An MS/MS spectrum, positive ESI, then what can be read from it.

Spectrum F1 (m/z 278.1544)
90.977(22)
91.055(46) [C7H7+]
107.015(14)
121.873(15)
121.890(13)
191.085(35)
193.101(128) [C15H13+ (C4H7NO lost)]
202.075(18)
204.094(51)
210.966(15)
213.923(36)
217.101(28)
219.117(999) [C17H15+ (C2H5NO lost)]
228.093(16)
229.101(38)
235.112(48) [C17H15O+ (C2H5N lost)]
237.146(16)
244.112(16)
245.120(90)
247.112(27)
260.144(635) [C19H18N+ (H2O lost)]
273.208(14)
278.154(261) [C19H20NO+ precursor]
-> Ion C19H20NO+, likely [M+H]+ of C19H19NO; structure open. Estimated probability 0.82. Elutes at 5.7 min.

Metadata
Source: Mus musculus
Acquired on: Q Exactive
Study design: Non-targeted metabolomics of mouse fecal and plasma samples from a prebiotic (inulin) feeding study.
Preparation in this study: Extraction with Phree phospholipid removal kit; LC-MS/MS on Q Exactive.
Treatment: inulin prebiotic
Material: plasma
Extract: Phree phospholipid removal kit
Data set: Plasma and Fecal Samples
